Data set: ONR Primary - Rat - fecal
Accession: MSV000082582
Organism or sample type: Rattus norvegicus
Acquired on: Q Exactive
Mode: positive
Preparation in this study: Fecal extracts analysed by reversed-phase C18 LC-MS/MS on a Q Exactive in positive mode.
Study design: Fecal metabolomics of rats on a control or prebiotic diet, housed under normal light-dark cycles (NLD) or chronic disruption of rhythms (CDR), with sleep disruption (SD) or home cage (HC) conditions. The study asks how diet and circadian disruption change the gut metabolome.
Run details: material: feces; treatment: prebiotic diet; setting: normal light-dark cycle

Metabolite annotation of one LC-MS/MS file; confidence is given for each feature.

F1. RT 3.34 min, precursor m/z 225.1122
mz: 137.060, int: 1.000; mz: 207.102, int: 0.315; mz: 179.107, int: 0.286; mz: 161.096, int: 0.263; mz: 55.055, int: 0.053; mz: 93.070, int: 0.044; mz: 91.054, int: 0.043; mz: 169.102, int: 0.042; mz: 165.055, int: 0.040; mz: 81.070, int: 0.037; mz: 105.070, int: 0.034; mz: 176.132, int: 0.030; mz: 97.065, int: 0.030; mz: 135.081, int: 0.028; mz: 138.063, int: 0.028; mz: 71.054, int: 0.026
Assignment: Ion C12H17O4+, likely [M+H]+ of C12H16O4; structure open.
Peak formulas, by exact mass: 55.055 = C4H7+; 91.054 = C7H7+; 93.070 = C7H9+; 137.060 = C8H9O2+ loss of C4H8O2; 161.096 = C11H13O+ loss of CH2O2 + H2O; 179.107 = C11H15O2+ loss of CH2O2; 207.102 = C12H15O3+ loss of H2O

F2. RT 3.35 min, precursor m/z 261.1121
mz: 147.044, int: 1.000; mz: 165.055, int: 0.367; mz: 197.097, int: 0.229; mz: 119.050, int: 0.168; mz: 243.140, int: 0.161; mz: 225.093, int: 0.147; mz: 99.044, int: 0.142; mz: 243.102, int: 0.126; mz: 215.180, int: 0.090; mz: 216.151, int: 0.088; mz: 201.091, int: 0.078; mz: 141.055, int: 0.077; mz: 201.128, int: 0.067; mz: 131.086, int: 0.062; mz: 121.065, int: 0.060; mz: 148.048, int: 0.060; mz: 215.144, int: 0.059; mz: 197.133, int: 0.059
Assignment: Composition C15H17O4+; not identified further.
Peak formulas, by exact mass: 99.044 = C5H7O2+; 119.050 = C8H7O+; 121.065 = C8H9O+; 131.086 = C10H11+; 141.055 = C7H9O3+; 147.044 = C9H7O2+; 165.055 = C9H9O3+ loss of C6H8O; 197.097 = C14H13O+ loss of CH2O2 + H2O; 201.091 = C13H13O2+ loss of C2H4O2; 243.102 = C15H15O3+ loss of H2O

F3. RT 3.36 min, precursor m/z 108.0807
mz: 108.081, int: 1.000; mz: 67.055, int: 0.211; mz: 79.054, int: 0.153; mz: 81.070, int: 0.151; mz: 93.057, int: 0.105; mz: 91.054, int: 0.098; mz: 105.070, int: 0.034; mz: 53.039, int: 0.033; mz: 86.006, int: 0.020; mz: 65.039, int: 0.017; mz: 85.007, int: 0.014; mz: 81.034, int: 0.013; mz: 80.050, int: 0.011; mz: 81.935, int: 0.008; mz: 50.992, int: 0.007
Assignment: Composition C7H10N+; not identified further.
Peak formulas, by exact mass: 53.039 = C4H5+ loss of C3H5N; 65.039 = C5H5+ loss of C2H5N; 67.055 = C5H7+ loss of C2H3N; 79.054 = C6H7+ loss of CH3N; 80.050 = C5H6N+ loss of C2H4; 81.070 = C6H9+ loss of HCN; 91.054 = C7H7+ loss of NH3; 93.057 = C6H7N+•; 108.081 = precursor

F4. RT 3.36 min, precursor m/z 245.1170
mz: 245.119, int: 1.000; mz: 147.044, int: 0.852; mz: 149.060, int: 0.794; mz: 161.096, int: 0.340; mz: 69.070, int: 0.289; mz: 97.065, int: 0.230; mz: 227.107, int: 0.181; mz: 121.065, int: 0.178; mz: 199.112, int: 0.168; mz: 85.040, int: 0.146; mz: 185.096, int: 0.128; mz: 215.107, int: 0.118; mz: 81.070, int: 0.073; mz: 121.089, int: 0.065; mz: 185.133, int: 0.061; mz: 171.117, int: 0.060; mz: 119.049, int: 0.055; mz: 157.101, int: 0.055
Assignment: Composition C15H17O3+; not identified further.
Peak formulas, by exact mass: 69.070 = C5H9+; 81.070 = C6H9+; 97.065 = C6H9O+; 119.049 = C8H7O+; 121.065 = C8H9O+; 147.044 = C9H7O2+ loss of C6H10O; 149.060 = C9H9O2+ loss of C6H8O; 157.101 = C12H13+ loss of C3H4O3; 161.096 = C11H13O+ loss of C4H4O2; 171.117 = C13H15+ loss of C2H2O3; 185.096 = C13H13O+ loss of C2H4O2; 199.112 = C14H15O+ loss of CH2O2; 215.107 = C14H15O2+ loss of CH2O; 227.107 = C15H15O2+ loss of H2O; 245.119 = precursor

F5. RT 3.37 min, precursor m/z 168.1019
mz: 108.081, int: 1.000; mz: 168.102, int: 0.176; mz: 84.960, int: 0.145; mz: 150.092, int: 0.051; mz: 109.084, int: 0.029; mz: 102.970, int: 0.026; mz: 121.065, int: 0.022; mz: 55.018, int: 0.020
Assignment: Ion C9H14NO2+, likely [M+H]+ of C9H13NO2; structure open.
Peak formulas, by exact mass: 108.081 = C7H10N+ loss of C2H4O2; 150.092 = C9H12NO+ loss of H2O; 168.102 = precursor

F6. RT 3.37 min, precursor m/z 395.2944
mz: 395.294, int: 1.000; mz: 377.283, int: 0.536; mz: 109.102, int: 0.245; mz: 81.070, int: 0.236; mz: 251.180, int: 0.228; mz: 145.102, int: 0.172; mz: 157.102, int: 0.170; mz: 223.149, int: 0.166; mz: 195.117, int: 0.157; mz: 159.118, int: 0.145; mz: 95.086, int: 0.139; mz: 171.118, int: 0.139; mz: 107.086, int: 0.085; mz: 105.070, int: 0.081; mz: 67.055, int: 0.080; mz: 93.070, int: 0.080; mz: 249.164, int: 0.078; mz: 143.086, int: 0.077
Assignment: Composition C27H39O2+; not identified further. Likely class: Steroids and steroid derivatives.
Peak formulas, by exact mass: 67.055 = C5H7+; 81.070 = C6H9+; 93.070 = C7H9+; 95.086 = C7H11+; 105.070 = C8H9+; 107.086 = C8H11+; 109.102 = C8H13+; 143.086 = C11H11+; 145.102 = C11H13+; 157.102 = C12H13+; 159.118 = C12H15+; 171.118 = C13H15+; 195.117 = C15H15+; 223.149 = C17H19+; 249.164 = C19H21+; 251.180 = C19H23+; 377.283 = C27H37O+ loss of H2O; 395.294 = precursor

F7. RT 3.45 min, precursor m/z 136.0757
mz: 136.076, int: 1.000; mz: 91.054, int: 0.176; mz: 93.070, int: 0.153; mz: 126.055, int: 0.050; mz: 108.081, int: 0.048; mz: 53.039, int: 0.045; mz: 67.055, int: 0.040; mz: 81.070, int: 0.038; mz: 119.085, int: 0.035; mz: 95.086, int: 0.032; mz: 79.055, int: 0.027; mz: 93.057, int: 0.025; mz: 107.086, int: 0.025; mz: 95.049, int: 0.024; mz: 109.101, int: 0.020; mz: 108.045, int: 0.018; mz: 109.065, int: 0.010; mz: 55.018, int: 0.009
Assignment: Composition C8H10NO+; not identified further.
Peak formulas, by exact mass: 53.039 = C4H5+ loss of C4H5NO; 55.018 = C3H3O+ loss of C5H7N; 67.055 = C5H7+ loss of C3H3NO; 79.055 = C6H7+ loss of C2H3NO; 81.070 = C6H9+ loss of C2HNO; 91.054 = C7H7+ loss of CH3NO; 93.070 = C7H9+ loss of HNCO; 95.049 = C6H7O+ loss of C2H3N; 108.045 = C6H6NO+ loss of C2H4; 108.081 = C7H10N+ loss of CO; 109.065 = C7H9O+ loss of HCN; 136.076 = precursor

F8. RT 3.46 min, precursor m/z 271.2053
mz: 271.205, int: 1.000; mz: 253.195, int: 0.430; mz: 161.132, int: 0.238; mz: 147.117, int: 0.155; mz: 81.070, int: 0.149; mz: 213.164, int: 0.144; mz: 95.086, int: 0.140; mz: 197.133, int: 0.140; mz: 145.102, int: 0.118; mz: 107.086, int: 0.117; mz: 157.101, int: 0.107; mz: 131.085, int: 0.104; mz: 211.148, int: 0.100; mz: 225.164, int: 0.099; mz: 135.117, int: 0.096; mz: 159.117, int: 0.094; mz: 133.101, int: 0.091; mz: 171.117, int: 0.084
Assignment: Composition C19H27O+; not identified further. Likely class: Steroids and steroid derivatives.
Peak formulas, by exact mass: 81.070 = C6H9+; 95.086 = C7H11+; 107.086 = C8H11+; 131.085 = C10H11+; 133.101 = C10H13+; 135.117 = C10H15+; 145.102 = C11H13+; 147.117 = C11H15+; 157.101 = C12H13+; 159.117 = C12H15+; 161.132 = C12H17+; 171.117 = C13H15+; 197.133 = C15H17+ loss of C4H10O; 211.148 = C16H19+ loss of C3H8O; 213.164 = C16H21+ loss of C3H6O; 225.164 = C17H21+ loss of C2H6O; 253.195 = C19H25+ loss of H2O; 271.205 = precursor

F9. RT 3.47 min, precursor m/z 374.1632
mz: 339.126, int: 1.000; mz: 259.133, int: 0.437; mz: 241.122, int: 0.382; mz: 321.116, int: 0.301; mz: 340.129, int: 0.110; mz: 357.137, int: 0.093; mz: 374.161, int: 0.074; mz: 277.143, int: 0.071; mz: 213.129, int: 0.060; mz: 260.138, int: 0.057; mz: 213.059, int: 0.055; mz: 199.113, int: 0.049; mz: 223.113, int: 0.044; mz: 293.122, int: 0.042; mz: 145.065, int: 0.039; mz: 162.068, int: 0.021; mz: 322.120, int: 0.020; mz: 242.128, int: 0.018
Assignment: Ion C17H28NO6S+, likely [M+NH4]+ of C17H24O6S; structure open.
Peak formulas, by exact mass: 199.113 = C14H15O+; 213.129 = C15H17O+; 223.113 = C16H15O+; 241.122 = C16H17O2+; 259.133 = C16H19O3+; 277.143 = C16H21O4+ loss of CH7NO2S; 293.122 = C16H21O3S+ loss of CH7NO3; 321.116 = C17H21O4S+ loss of 2 H2O + NH3; 339.126 = C17H23O5S+ loss of H2O + NH3; 357.137 = C17H25O6S+ loss of NH3; 374.161 = precursor

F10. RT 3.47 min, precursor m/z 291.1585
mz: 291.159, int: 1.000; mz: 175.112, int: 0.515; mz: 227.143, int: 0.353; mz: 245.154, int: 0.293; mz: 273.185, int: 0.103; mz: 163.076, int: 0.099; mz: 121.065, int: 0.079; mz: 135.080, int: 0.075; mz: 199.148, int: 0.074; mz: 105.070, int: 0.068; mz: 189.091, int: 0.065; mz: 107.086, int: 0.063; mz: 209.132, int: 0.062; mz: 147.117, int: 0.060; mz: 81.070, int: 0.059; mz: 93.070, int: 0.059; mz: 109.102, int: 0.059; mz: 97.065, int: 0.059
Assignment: Tentative composition C17H23O4+.
Peak formulas, by exact mass: 81.070 = C6H9+; 93.070 = C7H9+; 97.065 = C6H9O+; 105.070 = C8H9+; 107.086 = C8H11+; 109.102 = C8H13+; 121.065 = C8H9O+; 135.080 = C9H11O+; 147.117 = C11H15+; 163.076 = C10H11O2+; 175.112 = C12H15O+; 189.091 = C12H13O2+; 199.148 = C15H19+ loss of C2H4O4; 209.132 = C16H17+ loss of CH6O4; 227.143 = C16H19O+ loss of CH2O2 + H2O; 245.154 = C16H21O2+ loss of CH2O2; 291.159 = precursor

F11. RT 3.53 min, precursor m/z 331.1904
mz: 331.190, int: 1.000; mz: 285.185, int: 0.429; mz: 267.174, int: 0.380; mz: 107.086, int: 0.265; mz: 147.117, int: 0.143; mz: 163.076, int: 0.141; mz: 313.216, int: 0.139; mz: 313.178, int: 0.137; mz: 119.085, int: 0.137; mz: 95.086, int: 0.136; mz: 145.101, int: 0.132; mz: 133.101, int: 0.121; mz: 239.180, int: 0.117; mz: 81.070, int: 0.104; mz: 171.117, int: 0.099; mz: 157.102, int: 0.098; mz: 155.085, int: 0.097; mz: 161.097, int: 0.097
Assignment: Composition C20H27O4+; not identified further.
Peak formulas, by exact mass: 81.070 = C6H9+; 95.086 = C7H11+; 107.086 = C8H11+; 119.085 = C9H11+; 133.101 = C10H13+; 145.101 = C11H13+; 147.117 = C11H15+; 155.085 = C12H11+; 157.102 = C12H13+; 161.097 = C11H13O+; 163.076 = C10H11O2+; 171.117 = C13H15+; 239.180 = C18H23+ loss of C2H4O4; 267.174 = C19H23O+ loss of CH2O2 + H2O; 285.185 = C19H25O2+ loss of CH2O2; 331.190 = precursor

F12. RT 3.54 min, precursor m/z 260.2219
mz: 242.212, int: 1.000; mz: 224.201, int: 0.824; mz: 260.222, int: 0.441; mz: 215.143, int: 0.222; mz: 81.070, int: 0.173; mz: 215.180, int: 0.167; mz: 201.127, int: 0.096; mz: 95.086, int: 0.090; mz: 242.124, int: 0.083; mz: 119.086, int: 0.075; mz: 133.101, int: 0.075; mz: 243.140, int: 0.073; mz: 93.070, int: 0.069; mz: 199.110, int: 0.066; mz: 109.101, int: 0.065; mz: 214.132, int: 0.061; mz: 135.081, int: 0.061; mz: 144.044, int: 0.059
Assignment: Ion C14H30NO3+, likely [M+H]+ of C14H29NO3; structure open. Likely class: Fatty Acyls.
Peak formulas, by exact mass: 81.070 = C6H9+; 93.070 = C7H9+; 95.086 = C7H11+; 109.101 = C8H13+; 119.086 = C9H11+; 133.101 = C10H13+; 135.081 = C9H11O+; 224.201 = C14H26NO+ loss of 2 H2O; 242.212 = C14H28NO2+ loss of H2O; 260.222 = precursor

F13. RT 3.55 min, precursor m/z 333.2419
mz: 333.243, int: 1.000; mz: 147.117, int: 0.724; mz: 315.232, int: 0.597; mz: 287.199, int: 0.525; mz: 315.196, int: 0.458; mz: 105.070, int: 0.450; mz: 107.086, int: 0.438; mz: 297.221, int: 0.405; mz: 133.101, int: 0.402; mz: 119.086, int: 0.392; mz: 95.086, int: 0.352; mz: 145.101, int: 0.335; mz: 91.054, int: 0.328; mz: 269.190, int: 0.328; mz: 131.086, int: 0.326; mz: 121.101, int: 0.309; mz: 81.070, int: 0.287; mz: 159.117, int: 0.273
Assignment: Composition C21H33O3+; not identified further. Likely class: Steroids and steroid derivatives.
Peak formulas, by exact mass: 81.070 = C6H9+; 91.054 = C7H7+; 95.086 = C7H11+; 105.070 = C8H9+; 107.086 = C8H11+; 119.086 = C9H11+; 121.101 = C9H13+; 131.086 = C10H11+; 133.101 = C10H13+; 145.101 = C11H13+; 147.117 = C11H15+; 159.117 = C12H15+; 269.190 = C19H25O+ loss of C2H8O2; 297.221 = C21H29O+ loss of 2 H2O; 315.232 = C21H31O2+ loss of H2O; 333.243 = precursor
Structure candidates for C21H32O3 [M+H]+, most likely first: Alfaxalone, CC(=O)C1CCC2C3CCC4CC(O)CCC4(C)C3C(=O)CC12C 14%; 5beta-dihydrodeoxycorticosterone, CC12CCC(=O)CC1CCC1C2CCC2(C)C(C(=O)CO)CCC12 10%; CC(O)C1CCC2C3C(=O)C=C4CC(O)CCC4(C)C3CCC12C 7%; oxymetholone, CC12CC(=CO)C(=O)CC1CCC1C2CCC2(C)C1CCC2(C)O 5%; other 64%

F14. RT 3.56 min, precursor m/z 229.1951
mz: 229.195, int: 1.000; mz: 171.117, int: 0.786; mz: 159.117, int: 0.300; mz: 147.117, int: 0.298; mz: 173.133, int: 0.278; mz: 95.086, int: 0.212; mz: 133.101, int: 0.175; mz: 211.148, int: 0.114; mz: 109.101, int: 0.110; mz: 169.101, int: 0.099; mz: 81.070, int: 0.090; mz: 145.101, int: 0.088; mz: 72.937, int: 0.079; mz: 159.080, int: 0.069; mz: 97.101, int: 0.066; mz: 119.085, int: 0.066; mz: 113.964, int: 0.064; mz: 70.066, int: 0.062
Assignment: Composition C17H25+; not identified further.
Peak formulas, by exact mass: 81.070 = C6H9+; 95.086 = C7H11+; 97.101 = C7H13+; 109.101 = C8H13+; 119.085 = C9H11+; 133.101 = C10H13+ loss of C7H12; 145.101 = C11H13+ loss of C6H12; 147.117 = C11H15+ loss of C6H10; 159.117 = C12H15+ loss of C5H10; 171.117 = C13H15+ loss of C4H10; 173.133 = C13H17+ loss of C4H8; 229.195 = precursor

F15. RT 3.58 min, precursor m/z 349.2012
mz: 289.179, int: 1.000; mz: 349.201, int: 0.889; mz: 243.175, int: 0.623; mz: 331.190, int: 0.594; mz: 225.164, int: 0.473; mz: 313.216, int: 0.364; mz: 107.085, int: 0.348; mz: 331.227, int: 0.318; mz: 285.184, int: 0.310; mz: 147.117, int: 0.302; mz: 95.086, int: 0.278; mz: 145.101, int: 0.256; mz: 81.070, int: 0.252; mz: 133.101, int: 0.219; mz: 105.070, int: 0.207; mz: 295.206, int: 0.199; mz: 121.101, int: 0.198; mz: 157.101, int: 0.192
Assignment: Composition C20H29O5+; not identified further.
Peak formulas, by exact mass: 81.070 = C6H9+; 95.086 = C7H11+; 105.070 = C8H9+; 107.085 = C8H11+; 121.101 = C9H13+; 133.101 = C10H13+; 145.101 = C11H13+; 147.117 = C11H15+; 157.101 = C12H13+; 225.164 = C17H21+; 243.175 = C17H23O+; 285.184 = C19H25O2+ loss of CH2O2 + H2O; 289.179 = C18H25O3+ loss of C2H4O2; 331.190 = C20H27O4+ loss of H2O; 349.201 = precursor

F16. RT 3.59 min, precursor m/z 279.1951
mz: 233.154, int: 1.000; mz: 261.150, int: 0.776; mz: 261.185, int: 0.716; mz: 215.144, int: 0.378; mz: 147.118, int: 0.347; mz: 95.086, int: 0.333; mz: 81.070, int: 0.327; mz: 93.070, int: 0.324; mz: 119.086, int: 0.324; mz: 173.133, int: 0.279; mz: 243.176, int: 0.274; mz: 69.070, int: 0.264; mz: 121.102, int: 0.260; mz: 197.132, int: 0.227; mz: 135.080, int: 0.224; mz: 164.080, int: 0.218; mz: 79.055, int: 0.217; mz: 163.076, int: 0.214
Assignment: Composition C17H27O3+; not identified further.
Peak formulas, by exact mass: 69.070 = C5H9+; 79.055 = C6H7+; 81.070 = C6H9+; 93.070 = C7H9+; 95.086 = C7H11+; 119.086 = C9H11+; 121.102 = C9H13+; 135.080 = C9H11O+; 163.076 = C10H11O2+; 173.133 = C13H17+; 197.132 = C15H17+ loss of C2H10O3; 215.144 = C15H19O+ loss of C2H8O2; 233.154 = C15H21O2+ loss of C2H6O; 243.176 = C17H23O+ loss of 2 H2O; 261.185 = C17H25O2+ loss of H2O

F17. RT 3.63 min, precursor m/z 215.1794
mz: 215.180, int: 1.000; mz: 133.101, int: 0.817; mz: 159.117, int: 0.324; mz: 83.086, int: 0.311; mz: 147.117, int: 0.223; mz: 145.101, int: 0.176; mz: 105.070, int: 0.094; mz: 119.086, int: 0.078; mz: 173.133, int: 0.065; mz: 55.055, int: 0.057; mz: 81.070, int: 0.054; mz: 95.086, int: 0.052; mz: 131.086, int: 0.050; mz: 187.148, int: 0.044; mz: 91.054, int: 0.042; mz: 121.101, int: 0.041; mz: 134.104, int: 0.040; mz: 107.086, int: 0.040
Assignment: Composition C16H23+; not identified further.
Peak formulas, by exact mass: 55.055 = C4H7+; 81.070 = C6H9+; 83.086 = C6H11+; 91.054 = C7H7+; 95.086 = C7H11+; 105.070 = C8H9+; 107.086 = C8H11+; 119.086 = C9H11+ loss of C7H12; 121.101 = C9H13+ loss of C7H10; 131.086 = C10H11+ loss of C6H12; 133.101 = C10H13+ loss of C6H10; 145.101 = C11H13+ loss of C5H10; 147.117 = C11H15+ loss of C5H8; 159.117 = C12H15+ loss of C4H8; 173.133 = C13H17+ loss of C3H6; 187.148 = C14H19+ loss of C2H4; 215.180 = precursor

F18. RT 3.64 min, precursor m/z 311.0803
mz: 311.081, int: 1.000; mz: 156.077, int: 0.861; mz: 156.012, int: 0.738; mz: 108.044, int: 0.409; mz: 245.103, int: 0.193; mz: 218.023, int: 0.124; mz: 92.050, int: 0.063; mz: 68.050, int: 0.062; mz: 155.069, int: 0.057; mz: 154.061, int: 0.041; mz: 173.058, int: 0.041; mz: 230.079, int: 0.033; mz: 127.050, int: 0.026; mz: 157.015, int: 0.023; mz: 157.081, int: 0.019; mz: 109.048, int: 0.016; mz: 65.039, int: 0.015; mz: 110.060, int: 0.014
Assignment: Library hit: Sulfadimethoxine; C12H14N4O4S; [M+H]+; c1cc(N)ccc1S(=O)(=O)Nc1cc(OC)nc(OC)n1. Alternative with the same formula: Sulfadoxine (COc1ncnc(NS(=O)(=O)c2ccc(N)cc2)c1OC). Compound class: Benzenoids > Benzene and substituted derivatives.
Peak formulas, by exact mass: 65.039 = C5H5+; 92.050 = C6H6N+; 108.044 = C6H6NO+; 110.060 = C6H8NO+; 127.050 = C5H7N2O2+; 154.061 = C6H8N3O2+; 156.012 = C6H6NO2S+; 156.077 = C6H10N3O2+; 218.023 = C6H8N3O4S+ loss of C6H7N; 245.103 = C12H13N4O2+ loss of H2O2S; 311.081 = precursor

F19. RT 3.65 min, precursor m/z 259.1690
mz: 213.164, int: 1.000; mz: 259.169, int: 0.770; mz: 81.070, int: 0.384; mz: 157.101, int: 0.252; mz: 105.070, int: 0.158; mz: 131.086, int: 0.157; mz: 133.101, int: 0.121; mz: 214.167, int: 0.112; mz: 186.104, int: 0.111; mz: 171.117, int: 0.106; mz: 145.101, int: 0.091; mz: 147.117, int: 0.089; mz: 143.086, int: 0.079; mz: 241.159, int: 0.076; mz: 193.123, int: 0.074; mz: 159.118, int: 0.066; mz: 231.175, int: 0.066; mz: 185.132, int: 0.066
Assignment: Ion C17H23O2+, likely [M+H]+ of C17H22O2; structure open.
Peak formulas, by exact mass: 81.070 = C6H9+; 105.070 = C8H9+; 131.086 = C10H11+; 133.101 = C10H13+; 143.086 = C11H11+; 145.101 = C11H13+; 147.117 = C11H15+; 157.101 = C12H13+; 159.118 = C12H15+; 171.117 = C13H15+ loss of C4H8O2; 185.132 = C14H17+ loss of C3H6O2; 186.104 = C13H14O+•; 193.123 = C12H17O2+ loss of C5H6; 213.164 = C16H21+ loss of CH2O2; 231.175 = C16H23O+ loss of CO; 241.159 = C17H21O+ loss of H2O; 259.169 = precursor
Structure candidates for C17H22O2 [M+H]+, most likely first: C=C1CCC2C(OC(=O)C23CC3C)C2C(=C)CCC12 13%; C=C1CCC2C(=CCC)C(=O)OC2C2C(=C)CCC12 4%; other 83%

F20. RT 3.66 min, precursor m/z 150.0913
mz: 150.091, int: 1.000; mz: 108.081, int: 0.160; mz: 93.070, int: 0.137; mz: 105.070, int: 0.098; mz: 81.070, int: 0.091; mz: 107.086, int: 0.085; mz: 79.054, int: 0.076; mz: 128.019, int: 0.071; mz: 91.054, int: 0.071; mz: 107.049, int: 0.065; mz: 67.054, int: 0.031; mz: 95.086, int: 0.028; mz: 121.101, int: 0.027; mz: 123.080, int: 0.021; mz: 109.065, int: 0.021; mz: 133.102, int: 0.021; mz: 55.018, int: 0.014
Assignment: Composition C9H12NO+; not identified further.
Peak formulas, by exact mass: 55.018 = C3H3O+ loss of C6H9N; 67.054 = C5H7+ loss of C4H5NO; 79.054 = C6H7+ loss of C3H5NO; 81.070 = C6H9+ loss of C3H3NO; 91.054 = C7H7+ loss of C2H5NO; 93.070 = C7H9+ loss of C2H3NO; 95.086 = C7H11+ loss of C2HNO; 105.070 = C8H9+ loss of CH3NO; 107.049 = C7H7O+ loss of C2H5N; 107.086 = C8H11+ loss of HNCO; 108.081 = C7H10N+ loss of C2H2O; 109.065 = C7H9O+ loss of C2H3N; 123.080 = C8H11O+ loss of HCN; 150.091 = precursor

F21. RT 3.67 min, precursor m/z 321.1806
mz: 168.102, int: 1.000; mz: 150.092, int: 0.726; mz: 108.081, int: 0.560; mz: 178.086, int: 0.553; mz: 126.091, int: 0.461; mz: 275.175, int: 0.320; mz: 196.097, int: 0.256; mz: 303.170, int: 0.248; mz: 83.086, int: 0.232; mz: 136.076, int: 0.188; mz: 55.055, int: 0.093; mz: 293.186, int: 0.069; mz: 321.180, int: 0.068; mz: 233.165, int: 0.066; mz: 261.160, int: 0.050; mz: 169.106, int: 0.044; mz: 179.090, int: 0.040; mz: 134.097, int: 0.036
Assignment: Ion C17H25N2O4+, likely [M+H]+ of C17H24N2O4; structure open.
Peak formulas, by exact mass: 55.055 = C4H7+; 83.086 = C6H11+; 108.081 = C7H10N+; 126.091 = C7H12NO+; 136.076 = C8H10NO+; 150.092 = C9H12NO+; 168.102 = C9H14NO2+; 178.086 = C10H12NO2+; 196.097 = C10H14NO3+; 233.165 = C14H21N2O+ loss of C3H4O3; 261.160 = C15H21N2O2+ loss of C2H4O2; 275.175 = C16H23N2O2+ loss of CH2O2; 293.186 = C16H25N2O3+ loss of CO; 303.170 = C17H23N2O3+ loss of H2O; 321.180 = precursor

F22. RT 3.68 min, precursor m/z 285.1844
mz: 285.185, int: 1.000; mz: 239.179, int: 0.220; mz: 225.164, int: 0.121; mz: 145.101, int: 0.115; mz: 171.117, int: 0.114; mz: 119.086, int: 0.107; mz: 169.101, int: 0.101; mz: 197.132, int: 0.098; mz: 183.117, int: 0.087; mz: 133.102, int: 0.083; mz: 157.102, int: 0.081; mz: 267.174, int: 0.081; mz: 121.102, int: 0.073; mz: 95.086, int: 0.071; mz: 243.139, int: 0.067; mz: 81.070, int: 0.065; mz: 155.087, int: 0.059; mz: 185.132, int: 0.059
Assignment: Composition C19H25O2+; not identified further.
Peak formulas, by exact mass: 81.070 = C6H9+; 95.086 = C7H11+; 119.086 = C9H11+; 121.102 = C9H13+; 133.102 = C10H13+; 145.101 = C11H13+; 155.087 = C12H11+; 157.102 = C12H13+; 169.101 = C13H13+; 171.117 = C13H15+; 183.117 = C14H15+; 185.132 = C14H17+; 197.132 = C15H17+ loss of C4H8O2; 225.164 = C17H21+ loss of C2H4O2; 239.179 = C18H23+ loss of CH2O2; 243.139 = C16H19O2+ loss of C3H6; 267.174 = C19H23O+ loss of H2O; 285.185 = precursor

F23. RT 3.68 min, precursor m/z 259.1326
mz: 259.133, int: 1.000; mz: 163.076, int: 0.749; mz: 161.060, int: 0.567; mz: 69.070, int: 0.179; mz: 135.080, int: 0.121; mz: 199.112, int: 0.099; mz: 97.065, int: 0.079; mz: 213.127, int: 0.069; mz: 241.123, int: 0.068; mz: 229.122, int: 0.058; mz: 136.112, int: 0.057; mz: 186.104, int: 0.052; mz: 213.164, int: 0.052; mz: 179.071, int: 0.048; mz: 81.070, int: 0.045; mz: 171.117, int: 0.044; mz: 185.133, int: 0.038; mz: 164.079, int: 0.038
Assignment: Composition C16H19O3+; not identified further.
Peak formulas, by exact mass: 69.070 = C5H9+; 81.070 = C6H9+; 97.065 = C6H9O+; 135.080 = C9H11O+; 161.060 = C10H9O2+ loss of C6H10O; 163.076 = C10H11O2+ loss of C6H8O; 171.117 = C13H15+ loss of C3H4O3; 179.071 = C10H11O3+ loss of C6H8; 185.133 = C14H17+ loss of C2H2O3; 199.112 = C14H15O+ loss of C2H4O2; 213.127 = C15H17O+ loss of CH2O2; 229.122 = C15H17O2+ loss of CH2O; 241.123 = C16H17O2+ loss of H2O; 259.133 = precursor

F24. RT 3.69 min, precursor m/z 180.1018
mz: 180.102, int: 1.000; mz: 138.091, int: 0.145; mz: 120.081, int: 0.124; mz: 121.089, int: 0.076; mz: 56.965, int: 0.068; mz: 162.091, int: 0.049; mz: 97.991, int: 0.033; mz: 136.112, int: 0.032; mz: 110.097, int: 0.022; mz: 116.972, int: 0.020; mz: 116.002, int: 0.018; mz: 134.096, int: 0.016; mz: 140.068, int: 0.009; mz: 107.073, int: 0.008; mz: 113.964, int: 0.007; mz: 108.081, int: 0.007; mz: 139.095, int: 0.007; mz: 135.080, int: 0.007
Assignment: Composition C10H14NO2+; not identified further.
Peak formulas, by exact mass: 108.081 = C7H10N+ loss of C3H4O2; 110.097 = C7H12N+ loss of C3H2O2; 120.081 = C8H10N+ loss of C2H4O2; 121.089 = C8H11N+•; 134.096 = C9H12N+ loss of CH2O2; 135.080 = C9H11O+ loss of CH3NO; 136.112 = C9H14N+ loss of CO2; 138.091 = C8H12NO+ loss of C2H2O; 162.091 = C10H12NO+ loss of H2O; 180.102 = precursor

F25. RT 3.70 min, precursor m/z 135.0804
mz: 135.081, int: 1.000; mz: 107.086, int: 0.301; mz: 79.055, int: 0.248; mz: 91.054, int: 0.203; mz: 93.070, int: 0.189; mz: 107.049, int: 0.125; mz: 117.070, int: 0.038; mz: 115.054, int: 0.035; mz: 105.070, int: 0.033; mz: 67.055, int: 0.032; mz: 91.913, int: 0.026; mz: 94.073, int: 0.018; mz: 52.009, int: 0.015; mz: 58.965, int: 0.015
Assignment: Composition C9H11O+; not identified further.
Peak formulas, by exact mass: 67.055 = C5H7+ loss of C4H4O; 79.055 = C6H7+ loss of C3H4O; 91.054 = C7H7+ loss of C2H4O; 93.070 = C7H9+ loss of C2H2O; 105.070 = C8H9+ loss of CH2O; 107.049 = C7H7O+ loss of C2H4; 107.086 = C8H11+ loss of CO; 117.070 = C9H9+ loss of H2O; 135.081 = precursor

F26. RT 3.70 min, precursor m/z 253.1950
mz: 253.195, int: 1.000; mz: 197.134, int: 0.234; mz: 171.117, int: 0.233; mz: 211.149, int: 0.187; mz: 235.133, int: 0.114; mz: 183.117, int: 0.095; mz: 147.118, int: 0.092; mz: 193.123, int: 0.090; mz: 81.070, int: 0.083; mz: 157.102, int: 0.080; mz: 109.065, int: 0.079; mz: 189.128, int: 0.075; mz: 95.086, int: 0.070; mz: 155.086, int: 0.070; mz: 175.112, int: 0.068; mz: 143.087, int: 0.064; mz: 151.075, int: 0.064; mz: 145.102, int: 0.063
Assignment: Composition C19H25+; not identified further.
Peak formulas, by exact mass: 81.070 = C6H9+; 95.086 = C7H11+; 145.102 = C11H13+; 147.118 = C11H15+; 155.086 = C12H11+ loss of C7H14; 157.102 = C12H13+ loss of C7H12; 171.117 = C13H15+ loss of C6H10; 183.117 = C14H15+ loss of C5H10; 197.134 = C15H17+ loss of C4H8; 211.149 = C16H19+ loss of C3H6; 253.195 = precursor

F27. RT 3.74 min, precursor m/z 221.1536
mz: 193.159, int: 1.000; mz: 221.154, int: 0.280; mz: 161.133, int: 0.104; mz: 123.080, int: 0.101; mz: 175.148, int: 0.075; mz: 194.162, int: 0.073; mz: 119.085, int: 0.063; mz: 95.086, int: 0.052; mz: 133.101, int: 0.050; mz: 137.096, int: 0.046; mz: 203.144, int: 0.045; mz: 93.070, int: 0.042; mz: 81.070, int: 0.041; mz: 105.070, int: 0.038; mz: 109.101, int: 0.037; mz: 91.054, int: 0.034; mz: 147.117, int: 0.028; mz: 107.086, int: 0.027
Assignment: Composition C14H21O2+; not identified further.
Peak formulas, by exact mass: 81.070 = C6H9+; 93.070 = C7H9+; 95.086 = C7H11+; 119.085 = C9H11+; 123.080 = C8H11O+ loss of C6H10O; 133.101 = C10H13+ loss of C4H8O2; 137.096 = C9H13O+ loss of C5H8O; 161.133 = C12H17+ loss of C2H4O2; 175.148 = C13H19+ loss of CH2O2; 193.159 = C13H21O+ loss of CO; 203.144 = C14H19O+ loss of H2O; 221.154 = precursor

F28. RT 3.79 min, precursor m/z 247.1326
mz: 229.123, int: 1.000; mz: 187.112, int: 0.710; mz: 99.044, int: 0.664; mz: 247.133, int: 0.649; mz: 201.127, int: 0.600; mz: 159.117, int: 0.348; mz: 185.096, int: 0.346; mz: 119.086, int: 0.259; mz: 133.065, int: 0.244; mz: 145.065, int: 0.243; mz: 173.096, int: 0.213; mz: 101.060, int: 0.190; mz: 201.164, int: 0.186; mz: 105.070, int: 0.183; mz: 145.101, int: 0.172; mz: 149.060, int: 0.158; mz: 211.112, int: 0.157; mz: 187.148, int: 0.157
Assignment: Composition C15H19O3+; not identified further.
Peak formulas, by exact mass: 99.044 = C5H7O2+; 101.060 = C5H9O2+; 105.070 = C8H9+; 119.086 = C9H11+; 133.065 = C9H9O+; 145.065 = C10H9O+; 145.101 = C11H13+; 149.060 = C9H9O2+ loss of C6H10O; 159.117 = C12H15+ loss of C3H4O3; 173.096 = C12H13O+ loss of C3H6O2; 185.096 = C13H13O+ loss of C2H6O2; 187.112 = C13H15O+ loss of C2H4O2; 201.127 = C14H17O+ loss of CH2O2; 211.112 = C15H15O+ loss of 2 H2O; 229.123 = C15H17O2+ loss of H2O; 247.133 = precursor

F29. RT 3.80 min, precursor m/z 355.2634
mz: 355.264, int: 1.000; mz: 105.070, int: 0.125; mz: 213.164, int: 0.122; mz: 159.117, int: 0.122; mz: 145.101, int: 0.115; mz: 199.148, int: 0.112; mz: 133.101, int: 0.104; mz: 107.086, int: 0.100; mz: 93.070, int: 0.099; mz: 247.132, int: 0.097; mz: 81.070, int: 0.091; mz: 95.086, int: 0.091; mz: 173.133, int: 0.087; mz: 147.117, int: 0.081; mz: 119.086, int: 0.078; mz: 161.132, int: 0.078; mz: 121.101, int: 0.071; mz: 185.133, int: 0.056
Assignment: Composition C24H35O2+; not identified further. Likely class: Steroids and steroid derivatives.
Peak formulas, by exact mass: 81.070 = C6H9+; 93.070 = C7H9+; 95.086 = C7H11+; 105.070 = C8H9+; 107.086 = C8H11+; 119.086 = C9H11+; 121.101 = C9H13+; 133.101 = C10H13+; 145.101 = C11H13+; 147.117 = C11H15+; 159.117 = C12H15+; 161.132 = C12H17+; 173.133 = C13H17+; 185.133 = C14H17+; 199.148 = C15H19+; 213.164 = C16H21+; 355.264 = precursor
